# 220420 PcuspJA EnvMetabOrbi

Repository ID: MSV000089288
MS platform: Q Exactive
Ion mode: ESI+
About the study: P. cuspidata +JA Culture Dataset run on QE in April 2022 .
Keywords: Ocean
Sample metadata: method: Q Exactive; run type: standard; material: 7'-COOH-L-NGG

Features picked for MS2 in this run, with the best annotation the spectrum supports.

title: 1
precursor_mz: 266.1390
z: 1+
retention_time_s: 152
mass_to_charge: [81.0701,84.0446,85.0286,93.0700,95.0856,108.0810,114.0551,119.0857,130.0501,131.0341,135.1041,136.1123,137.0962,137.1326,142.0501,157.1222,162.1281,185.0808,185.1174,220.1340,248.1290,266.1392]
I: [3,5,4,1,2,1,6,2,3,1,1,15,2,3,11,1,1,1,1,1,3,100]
ann: ["C6H9+","C4H6NO+","C4H5O2+","C7H9+","C7H11+","C7H10N+","C5H8NO2+","C9H11+","C5H8NO3+","C5H7O4+",null,"C9H14N+",null,"C10H17+","C6H8NO3+","C9H17O2+","C11H16N+","C9H13O4+ (C5H7N lost)","C10H17O3+ (C4H3NO lost)","C13H18NO2+ (CH2O2 lost)","C14H18NO3+ (H2O lost)","C14H20NO4+ (precursor)"]
Annotation: Composition C14H20NO4+; not identified further. Likely class: Carboxylic acids and derivatives.

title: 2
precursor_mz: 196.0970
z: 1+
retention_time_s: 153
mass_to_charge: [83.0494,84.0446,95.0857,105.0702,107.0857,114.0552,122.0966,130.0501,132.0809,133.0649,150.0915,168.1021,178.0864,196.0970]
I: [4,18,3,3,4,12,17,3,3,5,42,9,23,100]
ann: ["C5H7O+","C4H6NO+","C7H11+","C8H9+ (C2H5NO3 lost)","C8H11+ (C2H3NO3 lost)","C5H8NO2+ (C5H6O lost)","C8H12N+ (C2H2O3 lost)","C5H8NO3+ (C5H6 lost)","C9H10N+ (CH2O2 + H2O lost)","C9H9O+ (CH5NO2 lost)","C9H12NO+ (CH2O2 lost)","C9H14NO2+ (CO lost)","C10H12NO2+ (H2O lost)","C10H14NO3+ (precursor)"]
Annotation: Composition C10H14NO3+; not identified further.

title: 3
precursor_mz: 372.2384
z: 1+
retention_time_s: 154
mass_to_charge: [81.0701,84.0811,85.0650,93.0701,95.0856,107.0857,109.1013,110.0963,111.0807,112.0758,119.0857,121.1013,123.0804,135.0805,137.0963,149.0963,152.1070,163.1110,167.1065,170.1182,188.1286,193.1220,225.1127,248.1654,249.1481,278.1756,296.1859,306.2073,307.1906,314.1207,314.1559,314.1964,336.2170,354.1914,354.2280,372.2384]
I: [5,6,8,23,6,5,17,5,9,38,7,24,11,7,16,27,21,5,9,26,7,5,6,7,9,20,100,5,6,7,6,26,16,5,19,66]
ann: ["C6H9+","C5H10N+","C5H9O+","C7H9+","C7H11+","C8H11+","C8H13+","C7H12N+","C7H11O+","C6H10NO+","C9H11+",null,"C8H11O+","C9H11O+",null,"C10H13O+","C9H14NO+",null,"C10H15O2+","C9H16NO2+","C9H18NO3+","C12H17O2+","C12H17O4+",null,null,"C16H24NO3+ (C3H10O3 lost)","C16H26NO4+ (C3H8O2 lost)","C18H28NO3+ (CH6O3 lost)","C18H27O4+ (CH7NO2 lost)",null,null,"C16H28NO5+ (C3H6O lost)","C19H30NO4+ (2 H2O lost)",null,"C19H32NO5+ (H2O lost)","C19H34NO6+ (precursor)"]
Annotation: C19H34NO6+; most likely C19H33NO6 as [M+H]+. No structure assigned.

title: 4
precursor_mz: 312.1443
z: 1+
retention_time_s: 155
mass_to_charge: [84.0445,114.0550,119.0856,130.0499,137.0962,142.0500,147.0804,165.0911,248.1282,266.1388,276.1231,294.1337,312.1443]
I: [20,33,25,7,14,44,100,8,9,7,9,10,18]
ann: ["C4H6NO+","C5H8NO2+","C9H11+","C5H8NO3+",null,"C6H8NO3+","C10H11O+","C10H13O2+","C14H18NO3+ (CH2O2 + H2O lost)","C14H20NO4+ (CH2O2 lost)","C15H18NO4+ (2 H2O lost)","C15H20NO5+ (H2O lost)","C15H22NO6+ (precursor)"]
Annotation: Composition C15H22NO6+; not identified further.

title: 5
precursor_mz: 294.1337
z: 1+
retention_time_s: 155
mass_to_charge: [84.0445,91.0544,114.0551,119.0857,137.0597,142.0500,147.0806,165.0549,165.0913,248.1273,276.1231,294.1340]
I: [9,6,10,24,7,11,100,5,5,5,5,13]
ann: ["C4H6NO+","C7H7+","C5H8NO2+","C9H11+","C8H9O2+","C6H8NO3+","C10H11O+","C9H9O3+","C10H13O2+",null,"C15H18NO4+ (H2O lost)","C15H20NO5+ (precursor)"]
Annotation: Composition C15H20NO5+; not identified further. Likely class: Carboxylic acids and derivatives.

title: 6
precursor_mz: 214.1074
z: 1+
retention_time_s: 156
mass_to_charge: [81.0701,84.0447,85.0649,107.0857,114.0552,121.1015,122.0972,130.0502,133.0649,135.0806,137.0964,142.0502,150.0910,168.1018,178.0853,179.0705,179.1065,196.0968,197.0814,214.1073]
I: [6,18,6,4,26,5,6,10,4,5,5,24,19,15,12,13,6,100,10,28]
ann: ["C6H9+","C4H6NO+","C5H9O+","C8H11+","C5H8NO2+",null,"C8H12N+ (C2H4O4 lost)","C5H8NO3+ (C5H8O lost)","C9H9O+ (CH7NO3 lost)","C9H11O+ (CH5NO3 lost)",null,"C6H8NO3+ (C4H8O lost)","C9H12NO+ (CH2O2 + H2O lost)","C9H14NO2+ (CH2O2 lost)",null,"C10H11O3+ (H2O + NH3 lost)",null,"C10H14NO3+ (H2O lost)","C10H13O4+ (NH3 lost)","C10H16NO4+ (precursor)"]
Annotation: C10H16NO4+; most likely C10H15NO4 as [M+H]+. No structure assigned. Likely class: Carboxylic acids and derivatives.

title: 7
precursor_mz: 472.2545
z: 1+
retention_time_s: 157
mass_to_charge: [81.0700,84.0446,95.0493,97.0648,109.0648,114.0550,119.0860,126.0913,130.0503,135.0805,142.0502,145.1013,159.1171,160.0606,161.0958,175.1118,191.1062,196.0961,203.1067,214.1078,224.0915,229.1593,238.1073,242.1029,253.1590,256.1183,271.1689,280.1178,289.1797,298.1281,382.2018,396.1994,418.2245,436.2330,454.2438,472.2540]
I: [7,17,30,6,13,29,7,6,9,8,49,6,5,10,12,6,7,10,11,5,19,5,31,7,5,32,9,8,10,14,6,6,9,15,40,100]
ann: ["C6H9+","C4H6NO+","C6H7O+","C6H9O+","C7H9O+","C5H8NO2+","C9H11+","C7H12NO+","C5H8NO3+","C9H11O+","C6H8NO3+","C11H13+","C12H15+","C6H10NO4+","C11H13O+","C12H15O+","C12H15O2+","C10H14NO3+","C13H15O2+","C10H16NO4+","C11H14NO4+","C16H21O+","C12H16NO4+","C11H16NO5+","C18H21O+","C12H18NO5+",null,"C14H18NO5+","C18H25O3+","C14H20NO6+","C23H28NO4+ (H10O5 lost)",null,null,"C23H34NO7+ (2 H2O lost)","C23H36NO8+ (H2O lost)","C23H38NO9+ (precursor)"]
Annotation: Tentative composition C23H38NO9+.

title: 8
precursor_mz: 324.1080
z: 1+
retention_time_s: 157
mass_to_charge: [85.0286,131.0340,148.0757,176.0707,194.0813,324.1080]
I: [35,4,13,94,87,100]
ann: ["C4H5O2+","C5H7O4+","C9H10NO+","C10H10NO2+","C10H12NO3+","C15H18NO7+ (precursor)"]
Annotation: Composition C15H18NO7+; not identified further.

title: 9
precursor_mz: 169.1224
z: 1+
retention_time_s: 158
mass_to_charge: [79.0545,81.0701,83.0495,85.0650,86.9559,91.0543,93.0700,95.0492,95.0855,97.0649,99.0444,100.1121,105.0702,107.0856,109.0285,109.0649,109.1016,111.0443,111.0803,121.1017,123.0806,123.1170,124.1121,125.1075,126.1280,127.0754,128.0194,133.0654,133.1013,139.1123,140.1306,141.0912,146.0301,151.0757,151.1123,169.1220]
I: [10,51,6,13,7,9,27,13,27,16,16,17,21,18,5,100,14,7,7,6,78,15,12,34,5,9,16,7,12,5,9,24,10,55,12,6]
ann: ["C6H7+ (C4H10O2 lost)","C6H9+ (C4H8O2 lost)","C5H7O+ (C5H10O lost)","C5H9O+ (C5H8O lost)",null,"C7H7+ (C3H10O2 lost)","C7H9+ (C3H8O2 lost)","C6H7O+ (C4H10O lost)","C7H11+ (C3H6O2 lost)","C6H9O+ (C4H8O lost)","C5H7O2+ (C5H10 lost)",null,"C8H9+ (C2H8O2 lost)","C8H11+ (C2H6O2 lost)",null,"C7H9O+ (C3H8O lost)","C8H13+ (C2H4O2 lost)","C6H7O2+ (C4H10 lost)","C7H11O+ (C3H6O lost)",null,"C8H11O+ (C2H6O lost)","C9H15+ (CH2O2 lost)",null,null,null,"C7H11O2+ (C3H6 lost)",null,null,"C10H13+ (2 H2O lost)","C9H15O+ (CH2O lost)",null,"C8H13O2+ (C2H4 lost)",null,null,"C10H15O+ (H2O lost)","C10H17O2+ (precursor)"]
Annotation: Composition C10H17O2+; not identified further.

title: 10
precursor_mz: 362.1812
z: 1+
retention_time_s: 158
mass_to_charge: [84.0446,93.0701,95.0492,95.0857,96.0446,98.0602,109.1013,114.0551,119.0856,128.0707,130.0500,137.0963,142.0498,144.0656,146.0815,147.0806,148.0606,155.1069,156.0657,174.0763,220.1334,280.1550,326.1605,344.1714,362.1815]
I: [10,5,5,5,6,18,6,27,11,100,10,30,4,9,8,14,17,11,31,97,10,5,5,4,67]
ann: ["C4H6NO+","C7H9+","C6H7O+","C7H11+","C5H6NO+","C5H8NO+","C8H13+","C5H8NO2+","C9H11+","C6H10NO2+","C5H8NO3+",null,"C6H8NO3+","C6H10NO3+","C6H12NO3+","C10H11O+","C5H10NO4+","C9H15O2+","C7H10NO3+","C7H12NO4+","C13H18NO2+","C15H22NO4+ (CH6O4 lost)","C16H24NO6+ (2 H2O lost)","C16H26NO7+ (H2O lost)","C16H28NO8+ (precursor)"]
Annotation: Composition C16H28NO8+; not identified further. Likely class: Carboxylic acids and derivatives.

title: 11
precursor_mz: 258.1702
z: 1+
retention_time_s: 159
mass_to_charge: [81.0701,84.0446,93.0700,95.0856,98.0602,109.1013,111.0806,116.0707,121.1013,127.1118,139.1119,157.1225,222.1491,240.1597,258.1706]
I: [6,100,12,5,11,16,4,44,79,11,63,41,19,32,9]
ann: ["C6H9+","C4H6NO+","C7H9+","C7H11+","C5H8NO+","C8H13+","C7H11O+","C5H10NO2+",null,"C8H15O+","C9H15O+","C9H17O2+","C13H20NO2+ (2 H2O lost)","C13H22NO3+ (H2O lost)","C13H24NO4+ (precursor)"]
Annotation: Composition C13H24NO4+; not identified further.

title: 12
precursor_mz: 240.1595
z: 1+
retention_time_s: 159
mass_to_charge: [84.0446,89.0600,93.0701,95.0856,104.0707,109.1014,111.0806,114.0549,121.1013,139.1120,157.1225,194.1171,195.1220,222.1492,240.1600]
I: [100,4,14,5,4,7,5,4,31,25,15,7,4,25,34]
ann: ["C4H6NO+",null,"C7H9+","C7H11+","C4H10NO2+","C8H13+","C7H11O+","C5H8NO2+",null,"C9H15O+","C9H17O2+ (C4H5NO lost)","C11H16NO2+ (C2H6O lost)",null,"C13H20NO2+ (H2O lost)","C13H22NO3+ (precursor)"]
Annotation: Composition C13H22NO3+; not identified further. May be an in-source fragment of 11.
